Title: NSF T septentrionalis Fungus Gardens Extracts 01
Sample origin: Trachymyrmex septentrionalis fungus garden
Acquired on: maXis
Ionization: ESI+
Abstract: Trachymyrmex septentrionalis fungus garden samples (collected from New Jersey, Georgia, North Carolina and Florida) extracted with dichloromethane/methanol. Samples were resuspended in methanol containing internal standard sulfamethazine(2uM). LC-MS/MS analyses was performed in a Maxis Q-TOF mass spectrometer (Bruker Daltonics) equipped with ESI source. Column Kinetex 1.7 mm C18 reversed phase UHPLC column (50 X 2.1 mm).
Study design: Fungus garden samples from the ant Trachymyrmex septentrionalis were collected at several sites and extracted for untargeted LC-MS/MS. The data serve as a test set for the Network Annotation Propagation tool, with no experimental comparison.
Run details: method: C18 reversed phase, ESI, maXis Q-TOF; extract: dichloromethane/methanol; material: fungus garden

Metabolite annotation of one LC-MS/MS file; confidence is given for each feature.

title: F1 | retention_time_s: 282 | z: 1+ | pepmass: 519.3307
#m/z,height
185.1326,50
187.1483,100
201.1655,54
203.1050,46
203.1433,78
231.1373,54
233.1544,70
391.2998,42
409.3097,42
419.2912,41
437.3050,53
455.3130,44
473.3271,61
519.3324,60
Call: C30H47O7+; most likely C30H46O7 as [M+H]+. No structure assigned. Estimated probability 0.91.
Ranked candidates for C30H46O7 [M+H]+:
  0.06 Presenegenin, CC1(C)CCC2(C(=O)O)CCC3(CO)C(=CCC4C5(C)CC(O)C(O)C(C)(C(=O)O)C5CCC43C)C2C1
  0.04 Corosin, CC1CCC2(C(=O)O)CCC3(C)C(=CCC4C5(C)CC(O)C(O)C(C)(C(=O)O)C5CCC43C)C2C1(C)O
  0.04 CC1(C)CCC2(C(=O)O)CCC3(C)C(=CCC4C5(C)CC(O)C(O)C(C)(C(=O)O)C5CCC43C)C2C1O
  0.86 something else
Fragment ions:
  185.1326 = C14H17+
  187.1483 = C14H19+
  203.1433 = C14H19O+
  231.1373 = C15H19O2+
  233.1544 = C15H21O2+
  391.2998 = C28H39O+ (loss of C2H8O6)
  409.3097 = C28H41O2+ (loss of C2H6O5)
  437.3050 = C29H41O3+ (loss of CH6O4)
  455.3130 = C29H43O4+ (loss of CH2O2 + H2O)
  473.3271 = C29H45O5+ (loss of CH2O2)
  519.3324 = precursor

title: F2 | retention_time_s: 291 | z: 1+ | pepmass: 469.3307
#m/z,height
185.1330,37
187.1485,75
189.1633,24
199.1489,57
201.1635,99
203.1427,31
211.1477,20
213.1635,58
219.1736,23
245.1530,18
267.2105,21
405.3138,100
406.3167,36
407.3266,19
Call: Ion formula C30H45O4+; adduct and structure open. Estimated probability 1.00.
Fragment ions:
  185.1330 = C14H17+
  187.1485 = C14H19+
  189.1633 = C14H21+
  199.1489 = C15H19+
  201.1635 = C15H21+
  203.1427 = C14H19O+
  211.1477 = C16H19+
  213.1635 = C16H21+
  219.1736 = C15H23O+
  245.1530 = C16H21O2+
  267.2105 = C20H27+
  405.3138 = C29H41O+ (loss of CH2O2 + H2O)

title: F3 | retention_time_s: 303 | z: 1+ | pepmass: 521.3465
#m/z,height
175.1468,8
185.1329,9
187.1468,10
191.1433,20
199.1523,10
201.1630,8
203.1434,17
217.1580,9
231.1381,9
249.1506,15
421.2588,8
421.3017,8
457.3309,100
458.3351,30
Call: Ion formula C30H49O7+; adduct and structure open. Estimated probability 0.97.
Fragment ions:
  185.1329 = C14H17+
  191.1433 = C13H19O+
  201.1630 = C15H21+
  203.1434 = C14H19O+
  217.1580 = C15H21O+
  231.1381 = C15H19O2+
  421.2588 = C24H37O6+ (loss of C6H12O)
  457.3309 = C29H45O4+ (loss of CH2O2 + H2O)

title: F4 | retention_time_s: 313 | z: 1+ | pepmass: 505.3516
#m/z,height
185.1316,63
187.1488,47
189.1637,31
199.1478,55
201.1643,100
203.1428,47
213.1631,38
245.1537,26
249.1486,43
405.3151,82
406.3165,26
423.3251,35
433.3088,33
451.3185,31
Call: C30H49O6+; most likely C30H48O6 as [M+H]+. No structure assigned. Estimated probability 0.98.
Fragment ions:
  185.1316 = C14H17+
  187.1488 = C14H19+
  189.1637 = C14H21+
  199.1478 = C15H19+
  201.1643 = C15H21+
  203.1428 = C14H19O+
  213.1631 = C16H21+
  245.1537 = C16H21O2+
  249.1486 = C15H21O3+
  405.3151 = C29H41O+ (loss of CH8O5)
  423.3251 = C29H43O2+ (loss of CH6O4)
  433.3088 = C30H41O2+ (loss of H8O4)
  451.3185 = C30H43O3+ (loss of 3 H2O)

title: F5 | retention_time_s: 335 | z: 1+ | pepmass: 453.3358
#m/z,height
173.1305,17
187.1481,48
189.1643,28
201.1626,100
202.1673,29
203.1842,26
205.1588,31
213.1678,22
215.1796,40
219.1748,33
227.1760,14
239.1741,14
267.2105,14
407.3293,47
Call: Ion formula C30H45O3+; adduct and structure open. Estimated probability 1.00.
Fragment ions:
  187.1481 = C14H19+
  189.1643 = C14H21+
  201.1626 = C15H21+
  205.1588 = C14H21O+
  215.1796 = C16H23+
  219.1748 = C15H23O+
  267.2105 = C20H27+ (loss of C10H18O3)
  407.3293 = C29H43O+ (loss of CH2O2)

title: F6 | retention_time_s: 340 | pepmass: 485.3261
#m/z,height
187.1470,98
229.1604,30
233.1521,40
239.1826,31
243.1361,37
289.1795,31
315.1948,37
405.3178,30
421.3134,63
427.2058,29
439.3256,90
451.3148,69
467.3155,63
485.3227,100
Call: Unassigned.

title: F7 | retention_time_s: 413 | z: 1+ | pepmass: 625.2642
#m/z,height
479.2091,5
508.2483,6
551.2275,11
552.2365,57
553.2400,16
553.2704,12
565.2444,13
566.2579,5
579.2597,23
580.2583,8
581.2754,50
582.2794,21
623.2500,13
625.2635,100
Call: C35H37N4O7+; most likely C35H36N4O7 as [M+H]+. No structure assigned. Class: Tetrapyrroles and derivatives. Estimated probability 0.95.
Ranked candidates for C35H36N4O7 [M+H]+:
  0.13 CC1=C(CCC(=O)O)C2=CC3=NC(=Cc4[nH]c(c(=C(C)O)c4C)=CC4=NC(=CC1=N2)C(CCC(=O)O)=C4C)C(C)=C3CCC(=O)O
  0.87 something else
Fragment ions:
  508.2483 = C33H34NO4+ (loss of C2H3N3O3)
  551.2275 = C32H31N4O5+ (loss of C3H6O2)
  552.2365 = C34H34NO6+ (loss of CH3N3O)
  553.2704 = C34H37N2O5+ (loss of CN2O2)
  565.2444 = C33H33N4O5+ (loss of C2H4O2)
  579.2597 = C34H35N4O5+ (loss of CH2O2)
  581.2754 = C34H37N4O5+ (loss of CO2)
  625.2635 = precursor

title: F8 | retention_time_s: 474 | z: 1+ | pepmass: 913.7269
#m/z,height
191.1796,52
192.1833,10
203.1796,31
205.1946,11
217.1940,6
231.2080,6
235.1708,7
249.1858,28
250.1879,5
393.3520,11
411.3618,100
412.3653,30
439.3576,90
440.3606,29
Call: Ion formula C60H97O6+; adduct and structure open. Estimated probability 0.96.
Fragment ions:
  191.1796 = C14H23+
  203.1796 = C15H23+
  205.1946 = C15H25+
  217.1940 = C16H25+
  249.1858 = C16H25O2+
  393.3520 = C29H45+
  411.3618 = C29H47O+
  439.3576 = C30H47O2+

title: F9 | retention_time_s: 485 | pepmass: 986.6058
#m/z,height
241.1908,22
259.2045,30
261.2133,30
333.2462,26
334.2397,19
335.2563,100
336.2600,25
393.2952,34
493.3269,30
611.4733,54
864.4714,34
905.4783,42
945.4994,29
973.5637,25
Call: Unassigned.

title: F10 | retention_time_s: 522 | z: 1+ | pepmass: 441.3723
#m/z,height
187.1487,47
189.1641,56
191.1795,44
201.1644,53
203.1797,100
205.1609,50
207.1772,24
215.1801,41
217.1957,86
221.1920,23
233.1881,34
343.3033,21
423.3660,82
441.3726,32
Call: Ion formula C30H49O2+; adduct and structure open. Estimated probability 1.00.
Fragment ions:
  187.1487 = C14H19+
  189.1641 = C14H21+
  191.1795 = C14H23+
  201.1644 = C15H21+
  203.1797 = C15H23+
  215.1801 = C16H23+
  217.1957 = C16H25+
  441.3726 = precursor

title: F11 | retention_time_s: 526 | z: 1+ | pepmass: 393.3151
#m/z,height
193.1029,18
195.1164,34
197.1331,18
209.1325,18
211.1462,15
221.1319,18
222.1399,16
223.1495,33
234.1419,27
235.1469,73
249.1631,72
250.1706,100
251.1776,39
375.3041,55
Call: Best ion formula, uncertain: C28H41O+. Estimated probability 0.86.
Fragment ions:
  195.1164 = C15H15+ (loss of C13H26O)
  197.1331 = C15H17+ (loss of C13H24O)
  209.1325 = C16H17+ (loss of C12H24O)
  221.1319 = C17H17+ (loss of C11H24O)
  222.1399 = C17H18+•
  235.1469 = C18H19+ (loss of C10H22O)
  249.1631 = C19H21+ (loss of C9H20O)
  250.1706 = C19H22+•
  375.3041 = C28H39+ (loss of H2O)

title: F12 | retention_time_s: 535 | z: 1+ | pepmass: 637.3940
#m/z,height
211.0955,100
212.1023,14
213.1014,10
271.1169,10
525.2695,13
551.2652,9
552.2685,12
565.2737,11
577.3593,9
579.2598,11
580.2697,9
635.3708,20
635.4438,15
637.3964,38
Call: Ion formula C35H57O10+; adduct and structure open. Estimated probability 0.91.
Fragment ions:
  211.0955 = C11H15O4+
  271.1169 = C13H19O6+
  525.2695 = C27H41O10+ (loss of C8H16)
  637.3964 = precursor

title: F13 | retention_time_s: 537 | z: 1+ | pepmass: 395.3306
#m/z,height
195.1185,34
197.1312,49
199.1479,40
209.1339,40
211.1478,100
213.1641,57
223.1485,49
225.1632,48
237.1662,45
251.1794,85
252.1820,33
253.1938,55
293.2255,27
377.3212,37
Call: Ion formula C28H43O+; adduct and structure open. Estimated probability 1.00.
Fragment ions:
  199.1479 = C15H19+ (loss of C13H24O)
  211.1478 = C16H19+ (loss of C12H24O)
  213.1641 = C16H21+ (loss of C12H22O)
  223.1485 = C17H19+ (loss of C11H24O)
  225.1632 = C17H21+ (loss of C11H22O)
  251.1794 = C19H23+ (loss of C9H20O)
  253.1938 = C19H25+ (loss of C9H18O)
  293.2255 = C22H29+ (loss of C6H14O)
  377.3212 = C28H41+ (loss of H2O)

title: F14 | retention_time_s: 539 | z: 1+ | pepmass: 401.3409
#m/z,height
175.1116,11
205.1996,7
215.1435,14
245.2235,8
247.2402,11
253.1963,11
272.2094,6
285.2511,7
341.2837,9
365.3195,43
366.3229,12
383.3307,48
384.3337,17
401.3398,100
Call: Ion formula C27H45O2+; adduct and structure open. Class: Steroids and steroid derivatives. Estimated probability 1.00.
Ranked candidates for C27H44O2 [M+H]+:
  0.46 alfacalcidol, C=C1C(=CC=C2CCCC3(C)C2CCC3C(C)CCCC(C)C)CC(O)CC1O
  0.06 Calcidiol, C=C1CCC(O)CC1=CC=C1CCCC2(C)C1CCC2C(C)CCCC(C)(C)O
  0.05 Cholesta-5,7-diene-1,3-diol, CC(C)CCCC(C)C1CCC2C3=CC=C4CC(O)CC(O)C4(C)C3CCC21C
  0.43 something else
Fragment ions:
  175.1116 = C12H15O+
  215.1435 = C15H19O+ (loss of C12H26O)
  341.2837 = C24H37O+ (loss of C3H8O)
  365.3195 = C27H41+ (loss of 2 H2O)
  383.3307 = C27H43O+ (loss of H2O)
  401.3398 = precursor

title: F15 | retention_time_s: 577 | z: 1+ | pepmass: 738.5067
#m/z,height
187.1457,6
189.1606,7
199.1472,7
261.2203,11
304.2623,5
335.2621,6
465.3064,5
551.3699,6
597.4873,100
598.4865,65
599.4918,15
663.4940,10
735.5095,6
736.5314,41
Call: [M+H]+ of PE 36:5, C41H72NO8P (rule-based lipid annotation).
Fragment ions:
  199.1472 = C15H19+
  261.2203 = C18H29O+
  304.2623 = C20H34NO+
  551.3699 = C28H56O8P+ (loss of C13H17N)
  597.4873 = C39H65O4+ (loss of C2H8NO4P)

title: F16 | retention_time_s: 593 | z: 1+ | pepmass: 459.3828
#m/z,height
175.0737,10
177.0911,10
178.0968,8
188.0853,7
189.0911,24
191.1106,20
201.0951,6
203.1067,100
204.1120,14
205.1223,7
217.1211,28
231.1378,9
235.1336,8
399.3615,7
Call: Ion formula C30H51O3+; adduct and structure open. Estimated probability 0.97.
Fragment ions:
  177.0911 = C11H13O2+
  189.0911 = C12H13O2+
  203.1067 = C13H15O2+
  205.1223 = C13H17O2+
  217.1211 = C14H17O2+
  231.1378 = C15H19O2+
  235.1336 = C14H19O3+
  399.3615 = C28H47O+ (loss of C2H4O2)

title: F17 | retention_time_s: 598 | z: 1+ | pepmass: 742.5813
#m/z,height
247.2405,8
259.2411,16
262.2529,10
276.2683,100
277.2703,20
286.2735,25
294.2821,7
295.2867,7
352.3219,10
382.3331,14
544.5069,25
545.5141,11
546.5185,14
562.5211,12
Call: [M+H]+ of HexCer 36:2;O3, C42H79NO9. Estimated probability 0.93.
Fragment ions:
  259.2411 = C19H31+
  262.2529 = C18H32N+
  276.2683 = C19H34N+
  286.2735 = C17H36NO2+
  352.3219 = C22H42NO2+
  382.3331 = C23H44NO3+
  544.5069 = C36H66NO2+ (loss of C6H14O7)
  545.5141 = C33H69O5+ (loss of C9H11NO4)
  562.5211 = C36H68NO3+ (loss of C6H12O6)

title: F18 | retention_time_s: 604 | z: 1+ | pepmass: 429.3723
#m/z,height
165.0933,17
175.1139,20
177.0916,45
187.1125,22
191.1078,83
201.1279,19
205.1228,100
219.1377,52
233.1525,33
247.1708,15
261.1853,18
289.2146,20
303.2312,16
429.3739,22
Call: Ion formula C29H49O2+; adduct and structure open. Estimated probability 0.91.
Ranked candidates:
  0.14 Cc1c(C)c2c(c(C)c1O)C=CC(C)(CCCC(C)CCCC(C)CCCC(C)C)O2 as [M+H]+
  0.04 Tocopherylquinone, CC1=C(C)C(=O)C(CCC(C)(O)CCCC(C)CCCC(C)CCCC(C)C)=C(C)C1=O as [M+H-H2O]+
  0.82 something else
Fragment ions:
  177.0916 = C11H13O2+
  187.1125 = C13H15O+
  201.1279 = C14H17O+
  205.1228 = C13H17O2+
  219.1377 = C14H19O2+
  233.1525 = C15H21O2+ (loss of C14H28)
  261.1853 = C17H25O2+ (loss of C12H24)
  289.2146 = C19H29O2+ (loss of C10H20)
  303.2312 = C20H31O2+ (loss of C9H18)
  429.3739 = precursor
